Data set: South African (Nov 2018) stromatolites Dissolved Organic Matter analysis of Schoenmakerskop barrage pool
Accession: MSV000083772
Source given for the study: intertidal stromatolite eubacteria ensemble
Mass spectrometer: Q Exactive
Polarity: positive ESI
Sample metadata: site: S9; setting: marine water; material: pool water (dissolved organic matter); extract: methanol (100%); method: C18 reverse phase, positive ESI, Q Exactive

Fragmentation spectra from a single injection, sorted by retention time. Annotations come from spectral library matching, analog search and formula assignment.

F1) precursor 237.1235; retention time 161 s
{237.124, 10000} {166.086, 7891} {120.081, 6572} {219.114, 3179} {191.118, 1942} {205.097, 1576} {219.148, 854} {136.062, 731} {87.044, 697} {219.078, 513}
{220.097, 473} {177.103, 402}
Composition C12H17N2O3+; not identified further. Estimated probability 1.00.
Peak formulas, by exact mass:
- 237.124 precursor
- 220.097 C12H14NO3+ (NH3 lost)
- 219.114 C12H15N2O2+ (H2O lost)
- 205.097 C11H13N2O2+ (CH4O lost)
- 191.118 C11H15N2O+ (CH2O2 lost)
- 177.103 C10H13N2O+ (C2H4O2 lost)
- 166.086 C9H12NO2+ (C3H5NO lost)
- 120.081 C8H10N+ (C4H7NO3 lost)
- 87.044 C4H7O2+ (C8H10N2O lost)

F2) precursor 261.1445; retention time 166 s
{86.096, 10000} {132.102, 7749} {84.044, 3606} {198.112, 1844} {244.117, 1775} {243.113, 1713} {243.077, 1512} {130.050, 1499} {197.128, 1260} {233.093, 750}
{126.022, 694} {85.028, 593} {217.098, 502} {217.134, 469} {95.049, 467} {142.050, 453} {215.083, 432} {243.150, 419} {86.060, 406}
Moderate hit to gamma-Glutamylleucine, CC(C)CC(NC(=O)CCC(N)C(=O)O)C(=O)O; C11H20N2O5 as [M+H]+. The formula is firmer than the structure.
Peak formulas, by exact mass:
- 244.117 C11H18NO5+ (NH3 lost)
- 198.112 C10H16NO3+ (CH5NO2 lost)
- 142.050 C6H8NO3+ (C5H13NO2 lost)
- 132.102 C6H14NO2+ (C5H7NO3 lost)
- 130.050 C5H8NO3+ (C6H13NO2 lost)
- 86.096 C5H12N+ (C6H9NO5 lost)
- 86.060 C4H8NO+ (C7H13NO4 lost)
- 84.044 C4H6NO+ (C7H15NO4 lost)

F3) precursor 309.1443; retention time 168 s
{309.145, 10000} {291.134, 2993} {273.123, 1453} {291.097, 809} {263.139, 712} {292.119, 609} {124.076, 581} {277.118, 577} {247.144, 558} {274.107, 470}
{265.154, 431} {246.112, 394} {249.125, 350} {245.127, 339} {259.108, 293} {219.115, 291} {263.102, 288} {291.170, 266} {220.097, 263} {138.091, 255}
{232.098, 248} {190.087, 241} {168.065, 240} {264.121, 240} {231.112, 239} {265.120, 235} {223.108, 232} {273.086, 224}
Composition C15H21N2O5+; not identified further. Estimated probability 0.99.
Peak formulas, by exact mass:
- 309.145 precursor
- 291.134 C15H19N2O4+ (H2O lost)
- 277.118 C14H17N2O4+ (CH4O lost)
- 274.107 C15H16NO4+ (H2O + NH3 lost)
- 273.123 C15H17N2O3+ (2 H2O lost)
- 265.154 C14H21N2O3+ (CO2 lost)
- 263.139 C14H19N2O3+ (CH2O2 lost)
- 263.102 C13H15N2O4+ (C2H6O lost)
- 259.108 C14H15N2O3+ (CH6O2 lost)
- 247.144 C14H19N2O2+ (CH2O3 lost)
- 246.112 C14H16NO3+ (CH5NO2 lost)
- 232.098 C13H14NO3+ (C2H7NO2 lost)
- 231.112 C13H15N2O2+ (C2H6O3 lost)
- 223.108 C11H15N2O3+ (C4H6O2 lost)
- 220.097 C12H14NO3+ (C3H7NO2 lost)
- 190.087 C11H12NO2+ (C4H9NO3 lost)
- 168.065 C8H10NO3+ (C7H11NO2 lost)
- 138.091 C8H12NO+ (C7H9NO4 lost)
- 124.076 C7H10NO+ (C8H11NO4 lost)

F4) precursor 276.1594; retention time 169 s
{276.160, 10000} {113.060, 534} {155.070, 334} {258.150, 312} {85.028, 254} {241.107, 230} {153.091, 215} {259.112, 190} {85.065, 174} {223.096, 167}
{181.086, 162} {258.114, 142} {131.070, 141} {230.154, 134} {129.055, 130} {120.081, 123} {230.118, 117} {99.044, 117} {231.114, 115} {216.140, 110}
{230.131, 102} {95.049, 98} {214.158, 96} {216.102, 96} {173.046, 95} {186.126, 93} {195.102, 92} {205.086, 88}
Composition C16H22NO3+; not identified further. Estimated probability 1.00.
Peak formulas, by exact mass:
- 276.160 precursor
- 230.154 C15H20NO+ (CH2O2 lost)
- 230.131 C15H18O2+•
- 230.118 C14H16NO2+ (C2H6O lost)
- 216.102 C13H14NO2+ (C3H8O lost)
- 214.158 C15H20N+ (CH2O3 lost)
- 205.086 C12H13O3+ (C4H9N lost)
- 195.102 C11H15O3+ (C5H7N lost)
- 181.086 C10H13O3+ (C6H9N lost)
- 173.046 C10H7NO2+•
- 155.070 C8H11O3+ (C8H11N lost)
- 153.091 C9H13O2+ (C7H9NO lost)
- 131.070 C6H11O3+ (C10H11N lost)
- 129.055 C6H9O3+ (C10H13N lost)
- 120.081 C8H10N+ (C8H12O3 lost)
- 113.060 C6H9O2+ (C10H13NO lost)
- 99.044 C5H7O2+ (C11H15NO lost)
- 95.049 C6H7O+ (C10H15NO2 lost)
- 85.065 C5H9O+ (C11H13NO2 lost)
- 85.028 C4H5O2+ (C12H17NO lost)

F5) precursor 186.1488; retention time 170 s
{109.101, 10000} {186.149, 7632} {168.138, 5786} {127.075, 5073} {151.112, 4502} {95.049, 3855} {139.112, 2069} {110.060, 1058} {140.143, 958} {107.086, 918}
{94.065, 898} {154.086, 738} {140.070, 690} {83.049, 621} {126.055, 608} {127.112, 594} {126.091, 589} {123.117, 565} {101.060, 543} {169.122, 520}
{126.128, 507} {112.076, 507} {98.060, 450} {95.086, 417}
Composition C10H20NO2+; not identified further. Estimated probability 1.00.
Peak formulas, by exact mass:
- 186.149 precursor
- 169.122 C10H17O2+ (NH3 lost)
- 168.138 C10H18NO+ (H2O lost)
- 151.112 C10H15O+ (H2O + NH3 lost)
- 140.143 C9H18N+ (CH2O2 lost)
- 139.112 C9H15O+ (CH5NO lost)
- 127.112 C8H15O+ (C2H5NO lost)
- 127.075 C7H11O2+ (C3H9N lost)
- 126.128 C8H16N+ (C2H4O2 lost)
- 126.091 C7H12NO+ (C3H8O lost)
- 123.117 C9H15+ (CH5NO2 lost)
- 112.076 C6H10NO+ (C4H10O lost)
- 109.101 C8H13+ (C2H7NO2 lost)
- 107.086 C8H11+ (C2H9NO2 lost)
- 101.060 C5H9O2+ (C5H11N lost)
- 98.060 C5H8NO+ (C5H12O lost)
- 95.086 C7H11+ (C3H9NO2 lost)
- 95.049 C6H7O+ (C4H13NO lost)
- 94.065 C6H8N+ (C4H12O2 lost)
- 83.049 C5H7O+ (C5H13NO lost)

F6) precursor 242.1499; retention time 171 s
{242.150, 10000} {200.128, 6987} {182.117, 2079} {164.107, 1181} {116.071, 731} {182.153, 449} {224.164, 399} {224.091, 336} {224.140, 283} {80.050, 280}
Likely formula C11H19N3O3 ([M+H]+, ion C11H20N3O3+). Estimated probability 0.94.
Ranked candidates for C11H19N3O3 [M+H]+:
- CC1(O)CC2CNC(=N)NC2(C)C(=O)CC1O: 0.11
- CC12CC3CNC(=N)NC3(C)C(O)(CC1O)O2: 0.09
- not listed: 0.80
Peak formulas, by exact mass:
- 242.150 precursor
- 224.140 C11H18N3O2+ (H2O lost)
- 200.128 C10H18NO3+ (CH2N2 lost)
- 182.117 C10H16NO2+ (CH4N2O lost)
- 164.107 C10H14NO+ (CH6N2O2 lost)
- 116.071 C5H10NO2+ (C6H10N2O lost)
- 80.050 C5H6N+ (C6H14N2O3 lost)

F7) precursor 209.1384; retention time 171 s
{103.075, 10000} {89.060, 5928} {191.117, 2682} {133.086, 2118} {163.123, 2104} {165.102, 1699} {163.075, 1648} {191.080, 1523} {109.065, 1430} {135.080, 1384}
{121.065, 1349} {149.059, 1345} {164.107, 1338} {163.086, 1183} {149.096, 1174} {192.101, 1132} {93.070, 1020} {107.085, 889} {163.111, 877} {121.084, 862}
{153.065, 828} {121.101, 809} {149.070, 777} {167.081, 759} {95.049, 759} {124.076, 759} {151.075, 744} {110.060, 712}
Likely formula C9H20O5 ([M+H]+, ion C9H21O5+). Estimated probability 0.95.
Ranked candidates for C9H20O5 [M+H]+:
- COCCOCCOCCOCCO: 0.44
- not listed: 0.56
Peak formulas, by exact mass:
- 133.086 C6H13O3+ (C3H8O2 lost)
- 121.065 C8H9O+ (CH12O4 lost)
- 109.065 C7H9O+ (C2H12O4 lost)
- 107.085 C8H11+ (CH10O5 lost)
- 103.075 C5H11O2+ (C4H10O3 lost)
- 95.049 C6H7O+ (C3H14O4 lost)
- 93.070 C7H9+ (C2H12O5 lost)
- 89.060 C4H9O2+ (C5H12O3 lost)

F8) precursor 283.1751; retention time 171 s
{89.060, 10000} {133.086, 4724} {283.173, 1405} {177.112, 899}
Hexaethylene glycol, C12H26O7, [M+H]+, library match (level 2). SMILES OCCOCCOCCOCCOCCOCCO. (Organooxygen compounds).
Peak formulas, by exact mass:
- 283.173 precursor
- 177.112 C8H17O4+ (C4H10O3 lost)
- 133.086 C6H13O3+ (C6H14O4 lost)
- 89.060 C4H9O2+ (C8H18O5 lost)

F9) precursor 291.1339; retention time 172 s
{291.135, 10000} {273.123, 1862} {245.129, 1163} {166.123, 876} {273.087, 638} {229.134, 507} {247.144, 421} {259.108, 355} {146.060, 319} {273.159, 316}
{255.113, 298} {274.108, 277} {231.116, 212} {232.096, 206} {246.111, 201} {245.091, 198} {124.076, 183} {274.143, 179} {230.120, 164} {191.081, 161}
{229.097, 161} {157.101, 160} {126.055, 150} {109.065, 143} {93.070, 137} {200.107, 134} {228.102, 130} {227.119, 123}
Composition C15H19N2O4+; not identified further. Estimated probability 0.99.
Peak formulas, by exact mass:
- 291.135 precursor
- 274.108 C15H16NO4+ (NH3 lost)
- 273.123 C15H17N2O3+ (H2O lost)
- 259.108 C14H15N2O3+ (CH4O lost)
- 255.113 C15H15N2O2+ (2 H2O lost)
- 247.144 C14H19N2O2+ (CO2 lost)
- 245.129 C14H17N2O2+ (CH2O2 lost)
- 245.091 C13H13N2O3+ (C2H6O lost)
- 232.096 C13H14NO3+ (C2H5NO lost)
- 229.134 C14H17N2O+ (CH2O3 lost)
- 229.097 C13H13N2O2+ (C2H6O2 lost)
- 228.102 C14H14NO2+ (CH5NO2 lost)
- 200.107 C13H14NO+ (C2H5NO3 lost)
- 191.081 C10H11N2O2+ (C5H8O2 lost)
- 166.123 C10H16NO+ (C5H3NO3 lost)
- 157.101 C12H13+ (C3H6N2O4 lost)
- 146.060 C9H8NO+ (C6H11NO3 lost)
- 126.055 C6H8NO2+ (C9H11NO2 lost)
- 124.076 C7H10NO+ (C8H9NO3 lost)
- 109.065 C7H9O+ (C8H10N2O3 lost)
- 93.070 C7H9+ (C8H10N2O4 lost)

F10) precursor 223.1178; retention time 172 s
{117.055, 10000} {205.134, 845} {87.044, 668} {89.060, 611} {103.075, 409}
Likely formula C9H18O6 ([M+H]+, ion C9H19O6+). Likely class: Carboxylic acids and derivatives. Estimated probability 0.97.
Ranked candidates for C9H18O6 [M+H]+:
- methyl 2-[2-[2-(2-hydroxyethoxy)ethoxy]ethoxy]acetate, COC(=O)COCCOCCOCCO: 0.22
- 2-[2-(2-hydroxyethoxy)ethoxy]ethyl 2-methoxyacetate, COCC(=O)OCCOCCOCCO: 0.12
- not listed: 0.66
Peak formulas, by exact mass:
- 117.055 C5H9O3+ (C4H10O3 lost)
- 103.075 C5H11O2+ (C4H8O4 lost)
- 89.060 C4H9O2+ (C5H10O4 lost)
- 87.044 C4H7O2+ (C5H12O4 lost)

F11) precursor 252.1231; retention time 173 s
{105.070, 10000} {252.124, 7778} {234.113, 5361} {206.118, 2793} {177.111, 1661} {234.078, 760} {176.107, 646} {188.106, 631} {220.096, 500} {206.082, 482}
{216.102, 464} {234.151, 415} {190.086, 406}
Likely formula C13H17NO4 ([M+H]+, ion C13H18NO4+). Estimated probability 0.96.
Ranked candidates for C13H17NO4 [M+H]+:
- 2-(2-phenylethylamino)pentanedioic acid, O=C(O)CCC(NCCc1ccccc1)C(=O)O (in silico): 0.10
- not listed: 0.90
Peak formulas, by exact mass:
- 252.124 precursor
- 234.113 C13H16NO3+ (H2O lost)
- 220.096 C12H14NO3+ (CH4O lost)
- 216.102 C13H14NO2+ (2 H2O lost)
- 206.118 C12H16NO2+ (CH2O2 lost)
- 206.082 C11H12NO3+ (C2H6O lost)
- 190.086 C11H12NO2+ (C2H6O2 lost)
- 188.106 C12H14NO+ (CH2O2 + H2O lost)
- 176.107 C11H14NO+ (C2H4O3 lost)
- 105.070 C8H9+ (C5H9NO4 lost)

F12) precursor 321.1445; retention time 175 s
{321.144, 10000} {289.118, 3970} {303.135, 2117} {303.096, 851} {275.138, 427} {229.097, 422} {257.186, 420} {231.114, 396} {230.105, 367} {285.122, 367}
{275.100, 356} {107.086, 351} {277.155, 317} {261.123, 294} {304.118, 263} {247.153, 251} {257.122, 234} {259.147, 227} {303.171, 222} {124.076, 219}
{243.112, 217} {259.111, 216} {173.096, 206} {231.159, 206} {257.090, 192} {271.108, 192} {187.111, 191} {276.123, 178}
Composition C16H21N2O5+; not identified further. Estimated probability 1.00.
Peak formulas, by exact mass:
- 321.144 precursor
- 304.118 C16H18NO5+ (NH3 lost)
- 303.135 C16H19N2O4+ (H2O lost)
- 289.118 C15H17N2O4+ (CH4O lost)
- 277.155 C15H21N2O3+ (CO2 lost)
- 276.123 C15H18NO4+ (CH3NO lost)
- 271.108 C15H15N2O3+ (CH6O2 lost)
- 261.123 C14H17N2O3+ (C2H4O2 lost)
- 243.112 C14H15N2O2+ (C2H6O3 lost)
- 229.097 C13H13N2O2+ (C3H8O3 lost)
- 187.111 C13H15O+ (C3H6N2O4 lost)
- 173.096 C12H13O+ (C4H8N2O4 lost)
- 124.076 C7H10NO+ (C9H11NO4 lost)
- 107.086 C8H11+

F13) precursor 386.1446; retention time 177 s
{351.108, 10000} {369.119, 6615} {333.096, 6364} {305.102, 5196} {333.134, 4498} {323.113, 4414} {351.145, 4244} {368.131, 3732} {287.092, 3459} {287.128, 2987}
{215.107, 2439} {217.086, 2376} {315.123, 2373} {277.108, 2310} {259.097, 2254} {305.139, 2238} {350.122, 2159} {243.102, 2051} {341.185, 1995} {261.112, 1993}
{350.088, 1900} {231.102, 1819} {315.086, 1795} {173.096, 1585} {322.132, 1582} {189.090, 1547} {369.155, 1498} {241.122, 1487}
Likely formula C17H20O9 ([M+NH4]+, ion C17H24NO9+). Estimated probability 0.94.
Peak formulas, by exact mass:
- 351.108 C17H19O8+ (H2O + NH3 lost)
- 333.096 C17H17O7+ (2 H2O + NH3 lost)
- 323.113 C16H19O7+ (CH5NO2 lost)
- 315.086 C17H15O6+ (H9NO3 lost)
- 305.102 C16H17O6+ (CH7NO3 lost)
- 287.092 C16H15O5+ (CH9NO4 lost)
- 277.108 C15H17O5+ (C2H7NO4 lost)
- 261.112 C15H17O4+ (C2H7NO5 lost)
- 243.102 C15H15O3+ (C2H9NO6 lost)
- 241.122 C16H17O2+ (CH7NO7 lost)
- 231.102 C14H15O3+ (C3H9NO6 lost)
- 217.086 C13H13O3+ (C4H11NO6 lost)
- 215.107 C14H15O2+ (C3H9NO7 lost)
- 173.096 C12H13O+

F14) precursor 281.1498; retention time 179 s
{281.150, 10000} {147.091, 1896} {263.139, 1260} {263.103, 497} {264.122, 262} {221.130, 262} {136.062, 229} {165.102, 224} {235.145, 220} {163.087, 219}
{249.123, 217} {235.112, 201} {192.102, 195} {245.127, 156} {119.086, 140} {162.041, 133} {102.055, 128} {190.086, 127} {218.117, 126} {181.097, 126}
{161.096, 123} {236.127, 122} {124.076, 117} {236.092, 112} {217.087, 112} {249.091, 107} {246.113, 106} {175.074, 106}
Composition C14H21N2O4+; not identified further. Estimated probability 0.94.
Peak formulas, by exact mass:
- 281.150 precursor
- 263.139 C14H19N2O3+ (H2O lost)
- 249.123 C13H17N2O3+ (CH4O lost)
- 246.113 C14H16NO3+ (H2O + NH3 lost)
- 236.092 C12H14NO4+ (C2H7N lost)
- 235.145 C13H19N2O2+ (CH2O2 lost)
- 218.117 C13H16NO2+ (CH5NO2 lost)
- 217.087 C13H13O3+ (CH8N2O lost)
- 192.102 C11H14NO2+ (C3H7NO2 lost)
- 190.086 C11H12NO2+ (C3H9NO2 lost)
- 181.097 C9H13N2O2+ (C5H8O2 lost)
- 165.102 C9H13N2O+ (C5H8O3 lost)
- 163.087 C9H11N2O+ (C5H10O3 lost)
- 161.096 C11H13O+ (C3H8N2O3 lost)
- 147.091 C9H11N2+ (C5H10O4 lost)
- 124.076 C7H10NO+ (C7H11NO3 lost)
- 119.086 C9H11+ (C5H10N2O4 lost)
- 102.055 C4H8NO2+ (C10H13NO2 lost)

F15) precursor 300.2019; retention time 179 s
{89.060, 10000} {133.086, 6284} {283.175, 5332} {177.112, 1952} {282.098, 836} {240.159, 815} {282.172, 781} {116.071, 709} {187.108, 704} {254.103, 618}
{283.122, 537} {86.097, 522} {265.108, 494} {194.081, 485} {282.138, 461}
C12H26O7, seen as [M+NH4]+; assigned to Hexaethylene glycol, OCCOCCOCCOCCOCCOCCO. Likely class: Organooxygen compounds. Estimated probability 0.92.
Ranked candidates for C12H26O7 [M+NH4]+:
- Hexaethylene glycol, OCCOCCOCCOCCOCCOCCO: 0.92
- not listed: 0.08
Peak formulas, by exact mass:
- 283.175 C12H27O7+ (NH3 lost)
- 133.086 C6H13O3+ (C6H17NO4 lost)
- 89.060 C4H9O2+

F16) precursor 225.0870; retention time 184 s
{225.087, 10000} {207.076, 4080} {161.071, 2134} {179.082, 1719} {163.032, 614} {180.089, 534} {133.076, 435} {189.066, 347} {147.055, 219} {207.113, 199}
Likely formula C10H12N2O4 ([M+H]+, ion C10H13N2O4+). Estimated probability 0.91.
Ranked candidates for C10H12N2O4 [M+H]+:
- 3-[5-(2-carboxyethyl)pyrazin-2-yl]propanoic acid, O=C(O)CCc1cnc(CCC(=O)O)cn1: 0.23
- not listed: 0.77
Peak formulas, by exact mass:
- 225.087 precursor
- 207.076 C10H11N2O3+ (H2O lost)
- 189.066 C10H9N2O2+ (2 H2O lost)
- 180.089 C9H12N2O2+•
- 179.082 C9H11N2O2+ (CH2O2 lost)
- 161.071 C9H9N2O+ (CH2O2 + H2O lost)
- 147.055 C8H7N2O+ (C2H6O3 lost)
- 133.076 C8H9N2+ (C2H4O4 lost)

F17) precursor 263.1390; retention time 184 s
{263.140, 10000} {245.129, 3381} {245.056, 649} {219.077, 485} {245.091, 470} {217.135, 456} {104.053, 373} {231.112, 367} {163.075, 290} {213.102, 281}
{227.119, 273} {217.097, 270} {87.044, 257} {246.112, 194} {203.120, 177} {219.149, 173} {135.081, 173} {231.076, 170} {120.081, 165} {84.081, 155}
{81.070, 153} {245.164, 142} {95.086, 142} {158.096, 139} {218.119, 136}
Ion formula probably C14H19N2O3+. Estimated probability 0.75.
Peak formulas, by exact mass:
- 263.140 precursor
- 246.112 C14H16NO3+ (NH3 lost)
- 245.129 C14H17N2O2+ (H2O lost)
- 231.112 C13H15N2O2+ (CH4O lost)
- 219.149 C13H19N2O+ (CO2 lost)
- 219.077 C11H11N2O3+ (C3H8 lost)
- 217.097 C12H13N2O2+ (C2H6O lost)
- 213.102 C13H13N2O+ (CH6O2 lost)
- 163.075 C10H11O2+ (C4H8N2O lost)
- 158.096 C11H12N+ (C3H7NO3 lost)
- 135.081 C9H11O+ (C5H8N2O2 lost)
- 120.081 C8H10N+ (C6H9NO3 lost)
- 95.086 C7H11+ (C7H8N2O3 lost)
- 87.044 C4H7O2+ (C10H12N2O lost)
- 84.081 C5H10N+ (C9H9NO3 lost)
- 81.070 C6H9+ (C8H10N2O3 lost)

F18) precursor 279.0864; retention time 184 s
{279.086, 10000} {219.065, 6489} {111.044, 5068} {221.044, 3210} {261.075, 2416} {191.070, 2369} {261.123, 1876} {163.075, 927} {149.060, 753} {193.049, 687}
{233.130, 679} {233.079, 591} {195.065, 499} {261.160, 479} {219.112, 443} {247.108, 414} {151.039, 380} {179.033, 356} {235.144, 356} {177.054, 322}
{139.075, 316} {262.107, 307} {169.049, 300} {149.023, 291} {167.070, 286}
Composition C14H15O6+; not identified further. Estimated probability 1.00.
Peak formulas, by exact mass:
- 279.086 precursor
- 261.075 C14H13O5+ (H2O lost)
- 221.044 C11H9O5+ (C3H6O lost)
- 219.065 C12H11O4+ (C2H4O2 lost)
- 195.065 C10H11O4+ (C4H4O2 lost)
- 193.049 C10H9O4+ (C4H6O2 lost)
- 191.070 C11H11O3+ (C3H4O3 lost)
- 179.033 C9H7O4+ (C5H8O2 lost)
- 177.054 C10H9O3+ (C4H6O3 lost)
- 169.049 C8H9O4+ (C6H6O2 lost)
- 167.070 C9H11O3+ (C5H4O3 lost)
- 163.075 C10H11O2+ (C4H4O4 lost)
- 151.039 C8H7O3+ (C6H8O3 lost)
- 149.060 C9H9O2+ (C5H6O4 lost)
- 149.023 C8H5O3+ (C6H10O3 lost)
- 139.075 C8H11O2+ (C6H4O4 lost)
- 111.044 C6H7O2+ (C8H8O4 lost)

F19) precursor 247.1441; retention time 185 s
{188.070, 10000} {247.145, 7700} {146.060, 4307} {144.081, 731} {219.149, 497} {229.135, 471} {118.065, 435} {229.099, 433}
Composition C14H19N2O2+; not identified further. Estimated probability 1.00.
Peak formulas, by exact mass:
- 247.145 precursor
- 219.149 C13H19N2O+ (CO lost)
- 188.070 C11H10NO2+ (C3H9N lost)
- 146.060 C9H8NO+ (C5H11NO lost)
- 144.081 C10H10N+ (C4H9NO2 lost)
- 118.065 C8H8N+ (C6H11NO2 lost)

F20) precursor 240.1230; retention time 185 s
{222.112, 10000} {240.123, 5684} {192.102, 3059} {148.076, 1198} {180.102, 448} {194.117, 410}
Likely formula C12H17NO4 ([M+H]+, ion C12H18NO4+). Estimated probability 0.76.
Peak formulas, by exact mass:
- 240.123 precursor
- 222.112 C12H16NO3+ (H2O lost)
- 194.117 C11H16NO2+ (CH2O2 lost)
- 192.102 C11H14NO2+ (CH4O2 lost)
- 180.102 C10H14NO2+ (C2H4O2 lost)
- 148.076 C9H10NO+ (C3H8O3 lost)
